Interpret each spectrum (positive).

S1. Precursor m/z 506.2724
506.2717 = 100 (C23H36N7O6+ (precursor))
70.0654 = 46 (C4H8N+)
359.2039 = 33 (C14H27N6O5+ (loss of C9H9NO))
115.0866 = 18 (C5H11N2O+)
211.1190 = 17 (C9H15N4O2+)
86.0965 = 14 (C5H12N+)
112.0868 = 13 (C5H10N3+)
120.0808 = 12 (C8H10N+)
175.1191 = 11 (C6H15N4O2+)
305.1599 = 11 (C15H21N4O3+)
158.0924 = 8 (C6H12N3O2+)
84.0809 = 8 (C5H10N+)
86.0601 = 7 (C4H8NO+)
72.0810 = 7 (C4H10N+)
-> Ion C23H36N7O6+, likely [M+H]+ of C23H35N7O6; structure open. Estimated probability 0.98. tR 7.9 min.
Possible structures for C23H35N7O6 [M+H]+ (probability): CC(=O)NC(C)C(=O)NC(C)C(=O)NC(CCCNC(=N)N)C(=O)NC(Cc1ccccc1)C(=O)O (in silico), p=22% | none of these, p=78%

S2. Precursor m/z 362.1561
70.0654 = 100 (C4H8N+)
86.0965 = 71 (C5H12N+)
215.1392 = 38 (C10H19N2O3+ (loss of C4H5NO5))
88.0393 = 35 (C3H6NO2+)
120.0808 = 31 (C8H10N+)
185.0557 = 23 (C7H9N2O4+ (loss of C7H15NO4))
231.0614 = 23 (C8H11N2O6+ (loss of C6H13NO2))
158.0447 = 18 (C6H8NO4+)
132.1020 = 18 (C6H14NO2+)
84.0808 = 17 (C5H10N+)
130.0496 = 14 (C5H8NO3+)
217.1340 = 13 (C13H17N2O+ (loss of CH7NO7))
72.0810 = 13 (C4H10N+)
203.0666 = 11 (C7H11N2O5+ (loss of C7H13NO3))
-> Ion C14H24N3O8+, likely [M+H]+ of C14H23N3O8; structure open. Estimated probability 0.94. tR 8.0 min.
Possible structures for C14H23N3O8 [M+H]+ (probability): Asp-Asp-Ile, CCC(C)C(NC(=O)C(CC(=O)O)NC(=O)C(N)CC(=O)O)C(=O)O, p=31% | Asp-Asp-Leu, CC(C)CC(NC(=O)C(CC(=O)O)NC(=O)C(N)CC(=O)O)C(=O)O, p=12% | none of these, p=57%

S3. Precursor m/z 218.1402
150.0774 = 100 (C6H8N5+ (loss of C5H8))
218.1401 = 35 (C11H16N5+ (precursor))
162.0774 = 11 (C7H8N5+ (loss of C4H8))
133.0508 = 2
145.0842 = 1
-> Ion C11H16N5+, likely [M+H]+ of C11H15N5; structure open. Estimated probability 0.99. tR 8.0 min.
Possible structures for C11H15N5 [M+H]+ (probability): 7-methyl-N-(3-methylbut-2-enyl)purin-6-amine, CC(C)=CCNc1ncnc2ncn(C)c12, p=26% | 9-methyl-N-(3-methylbut-2-enyl)purin-6-amine, CC(C)=CCNc1ncnc2c1ncn2C, p=23% | none of these, p=51%

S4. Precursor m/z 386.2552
267.1600 = 100 (C16H19N4+ (loss of C5H13NO2))
86.0965 = 93 (C5H12N+)
368.2445 = 72 (C21H30N5O+ (loss of H2O))
211.0977 = 67 (C12H11N4+ (loss of C9H21NO2))
139.1229 = 55 (C8H15N2+)
386.2549 = 49 (C21H32N5O2+ (precursor))
84.0808 = 46 (C5H10N+)
369.2285 = 38 (C21H29N4O2+ (loss of NH3))
156.1496 = 30 (C8H18N3+)
284.1388 = 20 (C16H18N3O2+ (loss of C5H14N2))
152.1182 = 15 (C8H14N3+)
279.1601 = 12
199.0976 = 11 (C11H11N4+ (loss of C10H21NO2))
169.1208 = 10
-> Ion formula probably C21H32N5O2+. Estimated probability 0.69. tR 8.1 min.

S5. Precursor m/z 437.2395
72.0810 = 100 (C4H10N+)
136.0756 = 45 (C8H10NO+)
221.0921 = 29 (C11H13N2O3+)
217.1547 = 20 (C10H21N2O3+)
129.1021 = 18 (C6H13N2O+)
320.1600 = 10 (C16H22N3O4+ (loss of C5H11NO2))
157.0972 = 8 (C7H13N2O2+)
148.0756 = 7 (C9H10NO+)
193.0970 = 7 (C10H13N2O2+)
275.1385 = 5 (C15H19N2O3+ (loss of C6H14N2O3))
118.0862 = 4 (C5H12NO2+)
91.0542 = 4
119.0490 = 4
274.1757 = 3
-> Ion C21H33N4O6+, likely [M+H]+ of C21H32N4O6; structure open. Likely class: Polypeptides. Estimated probability 1.00. tR 8.1 min.
Possible structures for C21H32N4O6 [M+H]+ (probability): CC(C)C(NC(=O)C(NC(=O)CNC(=O)C(N)Cc1ccc(O)cc1)C(C)C)C(=O)O (in silico), p=12% | none of these, p=88%

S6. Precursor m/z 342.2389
70.0654 = 100 (C4H8N+)
243.1701 = 51 (C12H23N2O3+ (loss of C5H9NO))
86.0965 = 19 (C5H12N+)
229.1547 = 18 (C11H21N2O3+ (loss of C6H11NO))
72.0810 = 14 (C4H10N+)
84.0809 = 9 (C5H10N+)
183.1492 = 9 (C10H19N2O+ (loss of C7H13NO3))
169.1336 = 9 (C9H17N2O+ (loss of C8H15NO3))
197.1285 = 9 (C10H17N2O2+ (loss of C7H15NO2))
342.2383 = 8 (C17H32N3O4+ (precursor))
123.1166 = 6 (C9H15+)
211.1439 = 6 (C11H19N2O2+ (loss of C6H13NO2))
202.1068 = 6 (C9H16NO4+ (loss of C8H16N2))
81.0700 = 6 (C6H9+)
-> Ion C17H32N3O4+, likely [M+H]+ of C17H31N3O4; structure open. Estimated probability 0.98. tR 8.2 min.

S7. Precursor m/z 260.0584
260.0584 = 100 (C10H14NO5S+ (precursor))
196.0426 = 44 (C9H10NO2S+ (loss of CH2O2 + H2O))
242.0480 = 32 (C10H12NO4S+ (loss of H2O))
168.0477 = 26 (C8H10NOS+ (loss of C2H4O4))
170.0270 = 21 (C7H8NO2S+ (loss of C3H6O3))
224.0376 = 14 (C10H10NO3S+ (loss of 2 H2O))
214.0531 = 14 (C9H12NO3S+ (loss of CH2O2))
178.0321 = 11 (C9H8NOS+ (loss of CH6O4))
110.0600 = 9 (C6H8NO+ (loss of C4H6O4S))
142.0321 = 7 (C6H8NOS+ (loss of C4H6O4))
150.0373 = 6 (C8H8NS+ (loss of C2H6O5))
139.0388 = 5 (C7H7O3+ (loss of C3H7NO2S))
186.0583 = 5 (C8H12NO2S+ (loss of C2H2O3))
140.0527 = 4 (C7H10NS+ (loss of C3H4O5))
-> The ion is C10H14NO5S+. Estimated probability 0.92. tR 8.2 min.

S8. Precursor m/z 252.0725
252.0724 = 100 (C9H10N5O4+ (precursor))
162.0773 = 86 (C7H8N5+ (loss of C2H2O4))
136.0617 = 40 (C5H6N5+ (loss of C4H4O4))
192.0515 = 39 (C7H6N5O2+ (loss of C2H4O2))
188.0565 = 19 (C8H6N5O+ (loss of CH2O2 + H2O))
206.0671 = 16 (C8H8N5O2+ (loss of CH2O2))
234.0620 = 16 (C9H8N5O3+ (loss of H2O))
148.0617 = 11 (C6H6N5+ (loss of C3H4O4))
121.0508 = 4 (C5H5N4+ (loss of C4H5NO4))
135.0664 = 3 (C6H7N4+ (loss of C3H3NO4))
160.0617 = 2
104.1069 = 2
137.0456 = 2
86.0965 = 1
-> The ion is C9H10N5O4+. Estimated probability 1.00. tR 8.2 min.

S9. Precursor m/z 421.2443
72.0810 = 100 (C4H10N+)
120.0807 = 50 (C8H10N+)
205.0971 = 28 (C11H13N2O2+)
217.1547 = 21 (C10H21N2O3+)
129.1022 = 17 (C6H13N2O+)
304.1647 = 11 (C16H22N3O3+ (loss of C5H11NO2))
177.1022 = 9 (C10H13N2O+)
157.0972 = 7 (C7H13N2O2+)
259.1438 = 7 (C15H19N2O2+ (loss of C6H14N2O3))
118.0862 = 5 (C5H12NO2+)
421.2464 = 3 (C21H33N4O5+ (precursor))
274.1762 = 3
86.0964 = 3
132.0808 = 2
-> Ion C21H33N4O5+, likely [M+H]+ of C21H32N4O5; structure open. Estimated probability 1.00. tR 8.3 min.
Possible structures for C21H32N4O5 [M+H]+ (probability): CC(C)C(NC(=O)C(NC(=O)CNC(=O)C(N)Cc1ccccc1)C(C)C)C(=O)O (in silico), p=19% | none of these, p=81%

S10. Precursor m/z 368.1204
252.0726 = 100 (C9H10N5O4+ (loss of C5H8O3))
100.1121 = 41 (C6H14N+)
162.0774 = 21 (C7H8N5+)
136.0618 = 16 (C5H6N5+)
192.0513 = 14 (C7H6N5O2+ (loss of C7H12O5))
338.2043 = 14
188.0568 = 11 (C8H6N5O+ (loss of C6H12O6))
281.1829 = 11
86.0966 = 10 (C5H12N+)
234.0624 = 10 (C9H8N5O3+ (loss of C5H10O4))
72.0811 = 9 (C4H10N+)
84.0809 = 9 (C5H10N+)
206.0677 = 7 (C8H8N5O2+ (loss of C6H10O5))
70.0654 = 6 (C4H8N+)
-> Ion C14H18N5O7+, likely [M+H]+ of C14H17N5O7; structure open. Estimated probability 0.94. tR 8.3 min.
Possible structures for C14H17N5O7 [M+H]+ (probability): O=C(O)CC(Nc1ncnc2c1ncn2C1CC(O)C(CO)O1)C(=O)O (in silico), p=21% | none of these, p=79%

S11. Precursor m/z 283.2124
86.0965 = 100 (C5H12N+ (loss of C9H15N3O2))
251.1868 = 81 (C13H23N4O+ (loss of CH4O))
192.1383 = 47 (C12H18NO+ (loss of C2H9N3O))
191.1543 = 46 (C12H19N2+ (loss of C2H8N2O2))
265.2024 = 43 (C14H25N4O+ (loss of H2O))
206.1540 = 39 (C13H20NO+ (loss of CH7N3O))
150.0916 = 34 (C9H12NO+ (loss of C5H15N3O))
84.0809 = 32 (C5H10N+ (loss of C9H17N3O2))
234.1607 = 32 (C13H20N3O+ (loss of CH7NO))
205.1699 = 31 (C13H21N2+ (loss of CH6N2O2))
283.2112 = 31 (C14H27N4O2+ (precursor))
266.2484 = 24
248.1761 = 21 (C14H22N3O+ (loss of H2O + NH3))
164.1071 = 20 (C10H14NO+ (loss of C4H13N3O))
-> Ion formula probably C14H27N4O2+. Estimated probability 0.53. tR 8.3 min.

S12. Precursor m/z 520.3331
89.0597 = 100 (C4H9O2+)
133.0859 = 62 (C6H13O3+)
86.0965 = 22
177.1122 = 20 (C8H17O4+)
70.0654 = 15
120.0807 = 12
72.0810 = 9
503.3062 = 9 (C22H47O12+ (loss of NH3))
87.0441 = 8 (C4H7O2+)
110.0713 = 8
84.0809 = 8
107.0702 = 5 (C4H11O3+)
160.0427 = 5
129.1019 = 4
-> The ion is C22H50NO12+. Likely class: Organooxygen compounds. Estimated probability 0.98. tR 8.3 min.

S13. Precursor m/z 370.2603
86.0965 = 100 (C5H12N+)
370.2603 = 96 (C21H32N5O+ (precursor))
353.2338 = 52 (C21H29N4O+ (loss of NH3))
72.0810 = 12 (C4H10N+)
84.0809 = 10 (C5H10N+)
168.1133 = 9 (C8H14N3O+)
70.0653 = 6 (C4H8N+)
123.1167 = 6 (C9H15+)
81.0700 = 6 (C6H9+)
111.0915 = 5 (C6H11N2+)
202.1076 = 5
145.0495 = 5
169.0763 = 4 (C11H9N2+)
120.0808 = 4
-> Ion formula probably C21H32N5O+. Estimated probability 0.53. tR 8.4 min.

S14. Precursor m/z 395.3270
86.0965 = 100 (C5H12N+)
223.2171 = 86 (C14H27N2+ (loss of C9H16O3))
84.0809 = 81 (C5H10N+)
206.1904 = 46 (C14H24N+ (loss of C9H19NO3))
395.3262 = 36 (C23H43N2O3+ (precursor))
120.0808 = 21 (C8H10N+)
233.0269 = 20
81.0701 = 16 (C6H9+)
70.0654 = 15 (C4H8N+)
181.1055 = 12
180.1021 = 12 (C10H14NO2+)
202.1074 = 11
123.1169 = 11 (C9H15+)
121.0840 = 10
-> Ion formula probably C23H43N2O3+. Estimated probability 0.79. tR 8.4 min.

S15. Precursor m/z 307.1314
86.0965 = 100 (C5H12N+)
218.0848 = 49 (C9H16NO3S+ (loss of C3H7NO2))
290.1051 = 32 (C12H20NO5S+ (loss of NH3))
307.1348 = 32 (C12H23N2O5S+ (precursor))
132.1018 = 32 (C6H14NO2+ (loss of C6H9NO3S))
77.0058 = 25 (C2H5OS+)
244.1002 = 22 (C11H18NO3S+ (loss of CH5NO2))
148.0426 = 18 (C5H10NO2S+ (loss of C7H13NO3))
102.0371 = 16 (C4H8NS+)
116.0165 = 16 (C4H6NOS+ (loss of C8H17NO4))
261.1266 = 15 (C11H21N2O3S+ (loss of CH2O2))
172.0792 = 12 (C8H14NOS+ (loss of C4H9NO4))
198.0943 = 10 (C10H16NOS+ (loss of C2H7NO4))
131.0160 = 8 (C5H7O2S+ (loss of C7H16N2O3))
-> Ion C12H23N2O5S+, likely [M+H]+ of C12H22N2O5S; structure open. Likely class: Carboxylic acids and derivatives. Estimated probability 0.99. tR 8.4 min.
Possible structures for C12H22N2O5S [M+H]+ (probability): CC(C)CC(NC(=O)C(C)SCC(N)C(=O)O)C(=O)O (in silico), p=8% | CCC(C)C(NC(=O)C(C)SCC(N)C(=O)O)C(=O)O (in silico), p=3% | none of these, p=89%

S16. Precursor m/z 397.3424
225.2325 = 100 (C14H29N2+ (loss of C9H16O3))
208.2060 = 91 (C14H26N+ (loss of C9H19NO3))
86.0964 = 70 (C5H12N+)
84.0808 = 65 (C5H10N+)
397.3424 = 34 (C23H45N2O3+ (precursor))
140.1433 = 9 (C9H18N+)
124.1121 = 6 (C8H14N+)
103.1229 = 4 (C5H15N2+)
83.0856 = 4
98.0963 = 3
379.3308 = 3
81.0700 = 2
122.0962 = 1
-> Ion C23H45N2O3+, likely [M+H]+ of C23H44N2O3; structure open. Estimated probability 0.82. tR 8.5 min.

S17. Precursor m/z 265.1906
84.0808 = 100 (C5H10N+ (loss of C10H15NO2))
265.1906 = 78 (C15H25N2O2+ (precursor))
86.0964 = 31 (C5H12N+ (loss of C10H13NO2))
192.1017 = 22 (C11H14NO2+ (loss of C4H11N))
220.1696 = 18 (C14H22NO+ (loss of CH3NO))
164.1069 = 14 (C10H14NO+ (loss of C5H11NO))
248.1641 = 10 (C15H22NO2+ (loss of NH3))
82.0652 = 8 (C5H8N+ (loss of C10H17NO2))
180.1017 = 7 (C10H14NO2+ (loss of C5H11N))
237.1959 = 7 (C14H25N2O+ (loss of CO))
177.0780 = 6
152.1069 = 5 (C9H14NO+ (loss of C6H11NO))
98.0600 = 4 (C5H8NO+ (loss of C10H17NO))
206.0838 = 4
-> The ion is C15H25N2O2+. Estimated probability 0.97. tR 8.5 min.

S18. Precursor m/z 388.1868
301.1539 = 100 (C17H21N2O3+ (loss of C3H5NO2))
245.0919 = 86 (C13H13N2O3+ (loss of C7H13NO2))
283.1435 = 30 (C17H19N2O2+ (loss of C3H7NO3))
158.0838 = 29 (C10H10N2+•)
370.1760 = 28 (C20H24N3O4+ (loss of H2O))
157.0760 = 27 (C10H9N2+)
213.1385 = 19 (C14H17N2+ (loss of C6H9NO5))
227.0815 = 12 (C13H11N2O2+ (loss of C7H15NO3))
145.0759 = 11 (C9H9N2+)
185.0709 = 9 (C11H9N2O+)
198.1278 = 9 (C14H16N+ (loss of C6H10N2O5))
200.0827 = 8 (C11H10N3O+ (loss of C9H16O4))
98.0600 = 7 (C5H8NO+)
212.0822 = 7 (C12H10N3O+ (loss of C8H16O4))
-> Ion C20H26N3O5+, likely [M+H]+ of C20H25N3O5; structure open. Estimated probability 0.96. tR 8.5 min.

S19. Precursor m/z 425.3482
194.1902 = 100 (C13H24N+)
253.2384 = 86 (C14H29N4+ (loss of C9H16O3))
114.1025 = 68 (C5H12N3+)
425.3481 = 34 (C23H45N4O3+ (precursor))
131.1291 = 23 (C5H15N4+)
72.0810 = 19 (C4H10N+)
70.0654 = 10 (C4H8N+)
97.0760 = 8 (C5H9N2+)
110.0963 = 7 (C7H12N+)
84.0808 = 7 (C5H10N+)
236.2120 = 5 (C14H26N3+ (loss of C9H19NO3))
140.1432 = 4 (C9H18N+)
86.0965 = 3
208.2056 = 3
-> Ion formula probably C23H45N4O3+. Estimated probability 0.86. tR 8.5 min.

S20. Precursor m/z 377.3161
377.3162 = 100 (C23H41N2O2+ (precursor))
84.0808 = 29 (C5H10N+)
86.0965 = 26 (C5H12N+)
294.2420 = 20 (C18H32NO2+ (loss of C5H9N))
292.2263 = 13 (C18H30NO2+ (loss of C5H11N))
222.1489 = 13 (C13H20NO2+ (loss of C10H21N))
94.0651 = 8 (C6H8N+)
162.1278 = 6 (C11H16N+)
360.2891 = 6 (C23H38NO2+ (loss of NH3))
308.2451 = 5 (C18H32N2O2+•)
81.0700 = 5 (C6H9+)
184.1333 = 4 (C10H18NO2+ (loss of C13H23N))
122.0965 = 3 (C8H12N+)
223.1568 = 3 (C13H21NO2+•)
-> Ion C23H41N2O2+, likely [M+H]+ of C23H40N2O2; structure open. Estimated probability 0.82. tR 8.5 min.

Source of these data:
Organism or sample type: Ampelomyces
Mass spectrometer: Q Exactive
Study design: Untargeted LC-MS profiling of tomato (Solanum lycopersicum) tissues, seedlings, soil and endophytic fungi (Ampelomyces, Penicillium). The design compares plant parts and seedling stages.
Sample metadata: material: fungal Mycelia; method: Scherzo column, positive ESI, Q Exactive; extract: methanol-water (1:1)
Study: Tomato Endophyte Positive Mode
